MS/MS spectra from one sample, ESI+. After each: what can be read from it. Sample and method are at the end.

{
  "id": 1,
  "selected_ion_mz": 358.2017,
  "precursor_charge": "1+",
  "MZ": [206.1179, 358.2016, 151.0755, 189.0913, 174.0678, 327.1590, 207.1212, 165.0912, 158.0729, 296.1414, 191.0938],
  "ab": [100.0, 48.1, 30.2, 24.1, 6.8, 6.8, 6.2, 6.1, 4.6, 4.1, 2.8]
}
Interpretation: The ion is C21H28NO4+. Class: Isoquinolines and derivatives. (p = 1.00). Retention 0.7 min.
Fragment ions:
151.0755: C9H11O2+
165.0912: C10H13O2+
189.0913: C12H13O2+
206.1179: C12H16NO2+
358.2016: precursor

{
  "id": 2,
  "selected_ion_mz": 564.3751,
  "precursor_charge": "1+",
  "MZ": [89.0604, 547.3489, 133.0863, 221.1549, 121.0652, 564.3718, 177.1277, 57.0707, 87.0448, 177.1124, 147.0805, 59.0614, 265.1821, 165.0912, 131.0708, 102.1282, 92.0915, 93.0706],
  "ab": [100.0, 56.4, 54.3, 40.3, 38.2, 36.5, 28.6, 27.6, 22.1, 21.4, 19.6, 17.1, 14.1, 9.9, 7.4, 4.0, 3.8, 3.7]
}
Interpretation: Ion C28H54NO10+, likely [M+NH4]+ of C28H50O10; structure open. (p = 0.97). Retention 1.0 min.
Chance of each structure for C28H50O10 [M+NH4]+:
CC(C)(C)c1ccc(OCCOCCOCCOCCOCCOCCOCCOCCOCCO)cc1 (in silico) 0.14
something else 0.86
Fragment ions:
57.0707: C4H9+
87.0448: C4H7O2+
89.0604: C4H9O2+
121.0652: C8H9O+
131.0708: C6H11O3+
133.0863: C6H13O3+
147.0805: C10H11O+
165.0912: C10H13O2+
177.1124: C8H17O4+
177.1277: C12H17O+
221.1549: C14H21O2+
265.1821: C16H25O3+
547.3489: C28H51O10+ loss of NH3
564.3718: precursor

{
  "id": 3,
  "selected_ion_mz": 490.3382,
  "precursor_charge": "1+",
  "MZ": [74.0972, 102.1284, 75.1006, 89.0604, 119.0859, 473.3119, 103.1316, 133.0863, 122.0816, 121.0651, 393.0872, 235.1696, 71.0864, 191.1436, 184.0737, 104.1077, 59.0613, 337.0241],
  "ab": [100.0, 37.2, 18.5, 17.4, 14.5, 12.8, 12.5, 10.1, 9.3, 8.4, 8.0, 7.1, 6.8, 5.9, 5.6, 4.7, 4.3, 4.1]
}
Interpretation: Tentative composition C25H48NO8+. (p = 0.57). Retention 1.0 min.
Fragment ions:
71.0864: C5H11+
74.0972: C4H12N+
89.0604: C4H9O2+
102.1284: C6H16N+
104.1077: C5H14NO+
119.0859: C9H11+
121.0651: C8H9O+
122.0816: C4H12NO3+
133.0863: C6H13O3+
191.1436: C13H19O+
235.1696: C15H23O2+
473.3119: C25H45O8+ loss of NH3

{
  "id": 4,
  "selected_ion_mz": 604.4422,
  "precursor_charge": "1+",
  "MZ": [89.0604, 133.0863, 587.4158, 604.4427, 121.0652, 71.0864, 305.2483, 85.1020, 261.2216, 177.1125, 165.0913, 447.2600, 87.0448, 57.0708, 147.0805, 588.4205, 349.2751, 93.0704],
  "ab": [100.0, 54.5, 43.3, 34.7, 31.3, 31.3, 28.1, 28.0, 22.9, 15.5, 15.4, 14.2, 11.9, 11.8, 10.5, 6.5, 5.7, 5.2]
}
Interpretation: Ion C32H62NO9+, likely [M+NH4]+ of C32H58O9; structure open. (p = 0.92). Retention 1.5 min.
Chance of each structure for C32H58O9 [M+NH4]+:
CCCCCCCCCCc1ccc(OCCOCCOCCOCCOCCOCCOCCOCCO)cc1 (in silico) 0.10
something else 0.90
Fragment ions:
57.0708: C4H9+
71.0864: C5H11+
85.1020: C6H13+
87.0448: C4H7O2+
93.0704: C7H9+
121.0652: C8H9O+
147.0805: C10H11O+
165.0913: C10H13O2+
305.2483: C20H33O2+
447.2600: C22H39O9+
604.4427: precursor

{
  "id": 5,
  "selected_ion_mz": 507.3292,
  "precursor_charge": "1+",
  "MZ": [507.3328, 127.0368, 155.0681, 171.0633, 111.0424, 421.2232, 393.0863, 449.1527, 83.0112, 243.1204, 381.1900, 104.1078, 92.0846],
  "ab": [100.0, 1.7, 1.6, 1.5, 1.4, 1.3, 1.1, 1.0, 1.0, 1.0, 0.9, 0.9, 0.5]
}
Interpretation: Ion C27H48NaO7+, likely [M+Na]+ of C27H48O7; structure open. Class: Benzene and substituted derivatives. (p = 0.93). Retention 1.7 min.
Chance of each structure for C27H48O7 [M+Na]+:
CCCCCCC(C)(C)c1ccc(OCCOCCOCCOCCOCCOCCO)cc1 0.48
CCC(C)(C)CC(C)(C)c1ccc(OCCOCCOCCOCCOCCOCCO)cc1 (in silico) 0.03
something else 0.49
Fragment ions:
83.0112: C2H4NaO2+
111.0424: C4H8NaO2+
127.0368: C4H8NaO3+
155.0681: C6H12NaO3+
171.0633: C6H12NaO4+
381.1900: C18H30NaO7+
421.2232: C21H34NaO7+ loss of C6H14
507.3328: precursor

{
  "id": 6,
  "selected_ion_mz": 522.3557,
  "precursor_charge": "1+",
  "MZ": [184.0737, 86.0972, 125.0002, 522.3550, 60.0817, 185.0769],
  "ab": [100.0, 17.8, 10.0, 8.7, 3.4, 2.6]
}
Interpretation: The ion is C26H53NO7P+. (p = 1.00). Retention 1.7 min.
Fragment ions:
86.0972: C5H12N+
125.0002: C2H6O4P+
184.0737: C5H15NO4P+
522.3550: precursor

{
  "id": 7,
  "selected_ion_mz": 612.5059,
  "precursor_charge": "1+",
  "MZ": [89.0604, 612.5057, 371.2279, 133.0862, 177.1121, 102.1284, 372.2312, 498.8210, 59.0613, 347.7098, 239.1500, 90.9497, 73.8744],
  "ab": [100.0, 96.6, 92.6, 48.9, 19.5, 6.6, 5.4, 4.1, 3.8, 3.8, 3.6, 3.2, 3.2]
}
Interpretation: Ion C32H70NO9+, likely [M+NH4]+ of C32H66O9; structure open. (p = 0.93). Retention 2.2 min.
Chance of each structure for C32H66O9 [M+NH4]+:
CCCCCCCCCCCCCCCCOCCOCCOCCOCCOCCOCCOCCOCCO 0.49
CCCCCCCCCCCCCCC(C)OCCOCCOCCOCCOCCOCCOCCOCCO (in silico) 0.03
something else 0.48

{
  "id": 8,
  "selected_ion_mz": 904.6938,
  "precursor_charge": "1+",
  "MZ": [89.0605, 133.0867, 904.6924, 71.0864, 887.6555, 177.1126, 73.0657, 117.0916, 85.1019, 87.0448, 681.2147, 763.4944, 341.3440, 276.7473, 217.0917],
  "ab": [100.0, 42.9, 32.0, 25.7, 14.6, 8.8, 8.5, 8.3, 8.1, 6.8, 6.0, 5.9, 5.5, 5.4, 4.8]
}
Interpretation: Ion C46H98NO15+, likely [M+NH4]+ of C46H94O15; structure open. (p = 0.92). Retention 4.0 min.
Chance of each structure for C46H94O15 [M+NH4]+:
CCCCCCCCCCCCCCCCCCOCCOCCOCCOCCOCCOCCOCCOCCOCCOCCOCCOCCOCCOCCO 0.49
something else 0.51
Fragment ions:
71.0864: C5H11+
73.0657: C4H9O+
85.1019: C6H13+
87.0448: C4H7O2+
89.0605: C4H9O2+
117.0916: C6H13O2+
133.0867: C6H13O3+
177.1126: C8H17O4+
341.3440: C22H45O2+
904.6924: precursor

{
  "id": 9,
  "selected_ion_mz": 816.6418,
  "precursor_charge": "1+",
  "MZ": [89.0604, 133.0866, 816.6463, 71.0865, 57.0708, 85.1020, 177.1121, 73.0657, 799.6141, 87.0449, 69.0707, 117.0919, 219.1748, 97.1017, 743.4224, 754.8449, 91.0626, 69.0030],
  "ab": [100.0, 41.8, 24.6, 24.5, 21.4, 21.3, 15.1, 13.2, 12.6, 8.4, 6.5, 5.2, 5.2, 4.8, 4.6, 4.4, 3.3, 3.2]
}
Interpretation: Ion C42H90NO13+, likely [M+NH4]+ of C42H86O13; structure open. (p = 0.97). Retention 4.1 min.
Chance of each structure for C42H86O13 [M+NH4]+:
CCCCCCCCCCCCCCCCCCOCCOCCOCCOCCOCCOCCOCCOCCOCCOCCOCCOCCO 0.49
something else 0.51
Fragment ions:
57.0708: C4H9+
69.0707: C5H9+
71.0865: C5H11+
73.0657: C4H9O+
85.1020: C6H13+
87.0449: C4H7O2+
89.0604: C4H9O2+
97.1017: C7H13+
117.0919: C6H13O2+
133.0866: C6H13O3+
219.1748: C15H23O+
816.6463: precursor

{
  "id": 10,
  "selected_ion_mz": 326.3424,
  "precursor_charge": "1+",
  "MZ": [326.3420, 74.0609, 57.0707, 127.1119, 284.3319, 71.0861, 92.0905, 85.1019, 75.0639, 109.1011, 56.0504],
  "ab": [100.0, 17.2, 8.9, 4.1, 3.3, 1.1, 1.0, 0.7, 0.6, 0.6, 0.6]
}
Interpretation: Ion C21H44NO+, likely [M+H]+ of C21H43NO; structure open. (p = 0.92). Retention 5.0 min.
Chance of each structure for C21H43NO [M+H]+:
N-methyl-N-octadecylacetamide, CCCCCCCCCCCCCCCCCCN(C)C(C)=O 0.48
something else 0.52
Fragment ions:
57.0707: C4H9+
71.0861: C5H11+
74.0609: C3H8NO+
127.1119: C8H15O+
284.3319: C19H42N+ loss of C2H2O
326.3420: precursor

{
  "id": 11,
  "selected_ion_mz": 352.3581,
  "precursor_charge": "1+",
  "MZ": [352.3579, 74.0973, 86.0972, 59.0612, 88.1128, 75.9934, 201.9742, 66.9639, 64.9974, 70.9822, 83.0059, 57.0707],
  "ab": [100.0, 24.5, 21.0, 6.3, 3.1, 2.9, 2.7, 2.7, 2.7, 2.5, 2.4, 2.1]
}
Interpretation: The ion is C23H46NO+. (p = 0.93). Retention 5.6 min.
Fragment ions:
57.0707: C4H9+
74.0973: C4H12N+
86.0972: C5H12N+
88.1128: C5H14N+
352.3579: precursor

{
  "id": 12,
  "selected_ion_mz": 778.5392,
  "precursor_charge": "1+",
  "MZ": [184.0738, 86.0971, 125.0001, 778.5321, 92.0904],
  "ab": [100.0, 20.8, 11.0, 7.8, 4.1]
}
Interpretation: Ion C44H77NO8P+, likely [M+H]+ of C44H76NO8P; structure open. (p = 0.97). Retention 5.8 min.
Fragment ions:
86.0971: C5H12N+
125.0001: C2H6O4P+
184.0738: C5H15NO4P+

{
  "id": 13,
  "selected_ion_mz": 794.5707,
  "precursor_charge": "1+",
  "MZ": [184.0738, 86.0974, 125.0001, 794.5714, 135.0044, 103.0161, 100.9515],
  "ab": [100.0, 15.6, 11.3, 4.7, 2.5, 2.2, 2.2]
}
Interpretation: The ion is C45H81NO8P+. Class: Glycerophospholipids. (p = 1.00). Retention 7.0 min.
Fragment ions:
86.0974: C5H12N+
125.0001: C2H6O4P+
184.0738: C5H15NO4P+
794.5714: precursor

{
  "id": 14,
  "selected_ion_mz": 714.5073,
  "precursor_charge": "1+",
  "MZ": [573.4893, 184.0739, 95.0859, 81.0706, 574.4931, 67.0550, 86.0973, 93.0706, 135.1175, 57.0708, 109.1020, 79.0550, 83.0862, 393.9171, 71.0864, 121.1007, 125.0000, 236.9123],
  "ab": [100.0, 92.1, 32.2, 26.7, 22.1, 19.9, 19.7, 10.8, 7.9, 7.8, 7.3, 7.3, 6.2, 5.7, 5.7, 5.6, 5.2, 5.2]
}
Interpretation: The ion is C39H73NO8P+. (p = 0.99). Retention 7.3 min.
Fragment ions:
57.0708: C4H9+
67.0550: C5H7+
71.0864: C5H11+
79.0550: C6H7+
81.0706: C6H9+
83.0862: C6H11+
86.0973: C5H12N+
93.0706: C7H9+
95.0859: C7H11+
109.1020: C8H13+
125.0000: C2H6O4P+
135.1175: C10H15+
184.0739: C5H15NO4P+
573.4893: C37H65O4+

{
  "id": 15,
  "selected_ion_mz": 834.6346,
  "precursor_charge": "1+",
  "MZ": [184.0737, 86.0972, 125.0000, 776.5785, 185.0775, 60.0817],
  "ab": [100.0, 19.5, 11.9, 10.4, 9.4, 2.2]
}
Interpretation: The ion is C49H89NO7P+. (p = 0.95). Retention 7.5 min.
Fragment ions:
86.0972: C5H12N+
125.0000: C2H6O4P+
184.0737: C5H15NO4P+
776.5785: C46H81O7P+•

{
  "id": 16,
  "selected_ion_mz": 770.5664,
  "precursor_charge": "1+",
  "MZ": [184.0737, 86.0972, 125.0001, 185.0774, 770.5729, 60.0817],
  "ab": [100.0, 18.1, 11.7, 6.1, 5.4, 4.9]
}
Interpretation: Ion C43H81NO8P+, likely [M+H]+ of C43H80NO8P; structure open. (p = 0.98). Retention 7.7 min.
Fragment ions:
60.0817: C3H10N+
86.0972: C5H12N+
125.0001: C2H6O4P+
184.0737: C5H15NO4P+
770.5729: precursor

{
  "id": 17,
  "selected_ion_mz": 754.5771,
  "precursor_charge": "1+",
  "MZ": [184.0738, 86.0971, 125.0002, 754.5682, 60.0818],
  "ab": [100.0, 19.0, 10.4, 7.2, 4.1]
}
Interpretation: Tentative composition C43H81NO7P+. (p = 0.66). Retention 7.8 min.
Fragment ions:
60.0818: C3H10N+
86.0971: C5H12N+
125.0002: C2H6O4P+
184.0738: C5H15NO4P+

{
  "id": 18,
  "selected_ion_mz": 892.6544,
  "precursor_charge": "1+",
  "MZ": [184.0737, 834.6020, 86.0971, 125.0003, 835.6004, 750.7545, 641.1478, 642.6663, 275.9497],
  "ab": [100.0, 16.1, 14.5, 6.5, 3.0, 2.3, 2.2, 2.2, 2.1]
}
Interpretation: No confident match or formula. Retention 8.2 min.

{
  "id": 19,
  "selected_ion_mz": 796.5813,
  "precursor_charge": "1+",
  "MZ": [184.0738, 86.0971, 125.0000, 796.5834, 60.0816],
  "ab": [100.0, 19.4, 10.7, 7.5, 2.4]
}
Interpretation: Unassigned. Retention 8.4 min.

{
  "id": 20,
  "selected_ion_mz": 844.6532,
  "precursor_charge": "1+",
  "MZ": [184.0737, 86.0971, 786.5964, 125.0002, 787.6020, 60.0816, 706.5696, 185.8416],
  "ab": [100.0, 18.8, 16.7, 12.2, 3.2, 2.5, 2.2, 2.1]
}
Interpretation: Not annotated. Retention 9.3 min.

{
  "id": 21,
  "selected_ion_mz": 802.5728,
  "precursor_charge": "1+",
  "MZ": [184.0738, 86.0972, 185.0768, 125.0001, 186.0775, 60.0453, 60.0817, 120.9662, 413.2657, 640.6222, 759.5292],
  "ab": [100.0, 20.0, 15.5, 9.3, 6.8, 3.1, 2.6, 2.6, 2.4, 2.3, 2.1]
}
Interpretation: The ion is C45H82NNaO7P+. Another ion of the same compound would help confirm this. (p = 0.98). Retention 11.1 min.
Fragment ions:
86.0972: C5H12N+

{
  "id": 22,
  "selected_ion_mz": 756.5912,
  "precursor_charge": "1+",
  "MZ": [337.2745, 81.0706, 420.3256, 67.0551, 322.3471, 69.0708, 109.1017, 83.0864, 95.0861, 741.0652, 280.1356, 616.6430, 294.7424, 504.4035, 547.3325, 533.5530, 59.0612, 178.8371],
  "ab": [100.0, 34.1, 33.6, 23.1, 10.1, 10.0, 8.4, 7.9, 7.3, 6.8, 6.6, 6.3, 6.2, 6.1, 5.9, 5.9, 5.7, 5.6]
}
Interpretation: The ion is C43H83NO7P+. (p = 1.00). Retention 11.1 min.
Fragment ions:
67.0551: C5H7+
69.0708: C5H9+
81.0706: C6H9+
83.0864: C6H11+
95.0861: C7H11+
109.1017: C8H13+
280.1356: C18H18NO2+
337.2745: C21H37O3+
420.3256: C22H47NO4P+
616.6430: C42H82NO+

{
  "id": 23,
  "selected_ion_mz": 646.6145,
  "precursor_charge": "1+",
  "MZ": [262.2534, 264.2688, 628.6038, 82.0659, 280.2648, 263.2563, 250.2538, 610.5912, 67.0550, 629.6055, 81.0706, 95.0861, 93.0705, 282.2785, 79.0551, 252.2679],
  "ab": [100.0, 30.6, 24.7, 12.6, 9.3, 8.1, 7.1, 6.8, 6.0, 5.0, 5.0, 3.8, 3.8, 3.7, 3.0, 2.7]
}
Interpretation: Ion C42H80NO3+, likely [M+H]+ of C42H79NO3; structure open. (p = 0.95). Retention 11.3 min.
Fragment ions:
67.0550: C5H7+
81.0706: C6H9+
82.0659: C5H8N+
250.2538: C17H32N+
262.2534: C18H32N+
280.2648: C18H34NO+
628.6038: C42H78NO2+ loss of H2O

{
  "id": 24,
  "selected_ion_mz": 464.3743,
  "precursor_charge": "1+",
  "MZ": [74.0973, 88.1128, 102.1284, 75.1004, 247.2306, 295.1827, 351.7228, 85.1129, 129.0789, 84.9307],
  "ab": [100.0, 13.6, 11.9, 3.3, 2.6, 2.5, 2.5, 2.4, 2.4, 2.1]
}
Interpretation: The ion is C28H50NO4+. (p = 0.98). Retention 14.1 min.
Fragment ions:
74.0973: C4H12N+
88.1128: C5H14N+
102.1284: C6H16N+

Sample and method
Species: Homo sapiens
Preparation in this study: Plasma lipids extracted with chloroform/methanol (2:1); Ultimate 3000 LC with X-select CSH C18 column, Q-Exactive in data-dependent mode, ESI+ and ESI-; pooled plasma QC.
This injection: material: plasma; method: positive mode (ESI+); extract: chloroform/methanol (2:1)
Study: Metabolic detection of malignant brain gliomas through lipidomic analysis
